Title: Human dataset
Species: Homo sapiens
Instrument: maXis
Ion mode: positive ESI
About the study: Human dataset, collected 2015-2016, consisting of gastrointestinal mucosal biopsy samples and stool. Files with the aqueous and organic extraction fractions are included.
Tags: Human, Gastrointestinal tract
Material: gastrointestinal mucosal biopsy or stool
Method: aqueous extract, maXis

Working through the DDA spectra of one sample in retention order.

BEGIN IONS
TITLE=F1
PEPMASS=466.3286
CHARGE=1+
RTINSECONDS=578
155.0091 6 C3H8O5P+
294.3151 100 C20H40N+ (C3H9O6P lost)
295.3177 23
312.3246 30 C20H42NO+ (C3H7O5P lost)
313.3268 7
392.2901 6 C20H43NO4P+ (C3H6O2 lost)
448.3164 7 C23H47NO5P+ (H2O lost)
466.3287 8 C23H49NO6P+ (precursor)
END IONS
Likely formula C23H48NO6P ([M+H]+, ion C23H49NO6P+).
Candidates for C23H48NO6P [M+H]+, with the chance of each: 0.09 CCCCCCCCC=CCCCCCCCCNCCOP(=O)(O)OCC(O)CO (in silico); 0.91 something else

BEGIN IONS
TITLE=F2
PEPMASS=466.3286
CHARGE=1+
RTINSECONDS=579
155.0089 9 C3H8O5P+
294.3148 100 C20H40N+ (C3H9O6P lost)
295.3176 23
296.3227 4
312.3248 29 C20H42NO+ (C3H7O5P lost)
313.3292 6
392.2909 8 C20H43NO4P+ (C3H6O2 lost)
448.3173 6 C23H47NO5P+ (H2O lost)
466.3283 9 C23H49NO6P+ (precursor)
END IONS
Likely formula C23H48NO6P ([M+H]+, ion C23H49NO6P+). Likely class: Glycerophospholipids.
Candidates for C23H48NO6P [M+H]+, with the chance of each: 0.09 CCCCCCCCC=CCCCCCCCCNCCOP(=O)(O)OCC(O)CO (in silico); 0.91 something else

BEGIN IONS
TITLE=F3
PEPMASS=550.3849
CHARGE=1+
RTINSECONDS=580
104.1056 22 C5H14NO+
124.9986 9 C2H6O4P+
184.0725 100 C5H15NO4P+
185.0755 8
367.3205 5 C23H43O3+ (C5H14NO4P lost)
368.3215 4
461.2610 6
532.3715 4 C28H55NO6P+ (H2O lost)
548.0593 3
550.3842 20 C28H57NO7P+ (precursor)
END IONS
Level 3: LPC 20:1 | C28H56NO7P | [M+H]+. Double-bond position and branching are not determined.

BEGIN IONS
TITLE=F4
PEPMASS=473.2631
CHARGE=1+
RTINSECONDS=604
95.0858 3 C7H11+
108.0866 3
109.1245 3
111.0725 3
112.9995 3
123.1073 3
127.1608 3
134.9804 30 CH5NaO4P+
135.1173 4 C10H15+
139.1073 3
152.0529 3
153.1266 5 C10H17O+
163.1560 3
169.0300 3
176.9902 3 C3H7NaO5P+
182.8968 2
182.9345 3
188.9353 3
192.9151 3
209.0166 14 C4H11NaO6P+
213.0557 3
229.0752 3
242.9546 3
265.2511 3 C18H33O+
339.2876 45
340.2899 9
379.2793 14 C21H40NaO4+ (CH3O3P lost)
380.2835 4
380.7443 3
391.0960 3
406.2646 3
433.2001 3
441.2335 3 C21H39NaO6P+ (CH4O lost)
455.2544 7 C22H41NaO6P+ (H2O lost)
471.3646 3
473.2630 100 C22H43NaO7P+ (precursor)
END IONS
Likely formula C22H43O7P ([M+Na]+, ion C22H43NaO7P+). Likely class: Glycerophospholipids.
Candidates for C22H43O7P [M+Na]+, with the chance of each: 0.30 CCCCCCCCC=CCCCCCCCC(=O)OCC(O)COP(=O)(O)OC; 0.11 CCCCCCCCC=CCCCCCCCC(=O)OC(CO)COP(=O)(O)OC; 0.59 something else

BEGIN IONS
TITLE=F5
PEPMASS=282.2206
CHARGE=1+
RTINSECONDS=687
106.0633 7
109.0974 3
115.0118 3
116.9878 3
118.0653 4 C8H8N+ (C12H20 lost)
132.0806 3 C9H10N+ (C11H18 lost)
133.9695 3
134.0065 3
134.0953 75 C9H12N+ (C11H16 lost)
135.0977 15
140.9679 3
147.1179 4
149.1369 4
150.0308 4
150.1154 3
156.0199 3
156.8889 3
169.9771 3
171.8690 3
172.1688 3
174.8579 4
179.9917 3
186.1857 3
187.9420 3
199.8706 3
208.8856 3
210.1256 17 C15H16N+ (C5H12 lost)
210.1672 4
211.1341 11 C15H17N+•
212.1503 3
213.9388 4
221.9261 3
230.8624 5
239.8826 3
264.2711 3
282.2205 100 C20H28N+ (precursor)
END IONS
Likely formula C20H27N ([M+H]+, ion C20H28N+). Likely class: Benzene and substituted derivatives.
Candidates for C20H27N [M+H]+, with the chance of each: 0.30 DBDPA, CC(C)(C)c1ccc(Nc2ccc(C(C)(C)C)cc2)cc1; 0.22 N-phenyl-4-(2,4,4-trimethylpentan-2-yl)aniline, CC(C)(C)CC(C)(C)c1ccc(Nc2ccccc2)cc1; 0.48 something else

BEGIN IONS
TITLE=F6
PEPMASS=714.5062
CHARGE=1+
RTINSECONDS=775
97.0966 11
111.1187 9
121.0977 17
123.1184 11
137.1350 12
138.0521 10
158.9059 9
174.1281 9 C12H16N+
177.1206 10
184.0766 15
232.0692 10
237.2290 13
240.2340 10
254.2483 10 C16H32NO+
264.2680 19 C18H34N+
272.2541 11
279.0027 10
293.2466 10 C19H33O2+
301.1809 10
349.9570 11
356.8926 11
392.2372 9
453.3206 9
493.1548 9
506.5132 11
518.4999 19
536.5082 12
565.8951 9
573.4855 100 C37H65O4+ (C2H8NO4P lost)
574.4100 9
574.4872 46
576.5034 11
626.2526 10
632.3460 12
711.4214 22
712.4384 11
END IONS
Composition C39H73NO8P+; not identified further.

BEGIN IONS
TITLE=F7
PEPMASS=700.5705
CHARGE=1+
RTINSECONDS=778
184.0725 52
252.2680 14 C17H34N+
253.2707 4
256.2628 6 C16H34NO+
264.2681 100 C18H34N+
265.2716 22
266.2754 4
282.2784 14 C18H36NO+
490.4960 4
502.4958 5 C34H64NO+ (C6H14O7 lost)
503.4917 5
504.5110 3
520.5088 14 C34H66NO2+ (C6H12O6 lost)
521.5079 7 C38H65+ (C2H13NO8 lost)
682.5599 6 C40H76NO7+ (H2O lost)
683.5669 6
END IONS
HexCer 18:1;O2/16:0, C40H77NO8, [M+H]+; hexosylceramide by its class-specific fragments. Double-bond positions are not determined.

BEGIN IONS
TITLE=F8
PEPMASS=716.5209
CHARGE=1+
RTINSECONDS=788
95.0843 7 C7H11+
109.1017 10 C8H13+
111.1145 7
114.1054 7
123.1173 9 C9H15+
124.9959 7
138.0614 7
141.1640 8 C10H21+
158.9911 6
165.1604 6
184.0725 26 C5H15NO4P+
206.9436 6
207.8311 6
221.2368 7
225.1865 7
239.2371 14 C16H31O+
252.2672 6 C17H34N+
258.1577 6
282.2811 6
296.8773 6
297.1342 6
298.2282 9
306.2761 6 C20H36NO+
324.8946 6
330.0745 6
337.2693 8
387.7345 6
390.8289 7
418.3652 7 C27H48NO2+
486.2836 7
518.1389 6
547.5386 7 C37H71O2+ (C2H4NO6P lost)
575.5024 100 C37H67O4+ (C2H8NO4P lost)
575.6301 7
576.5024 31
577.5107 16
END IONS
Composition C39H75NO8P+; not identified further. Likely class: Glycerophospholipids.
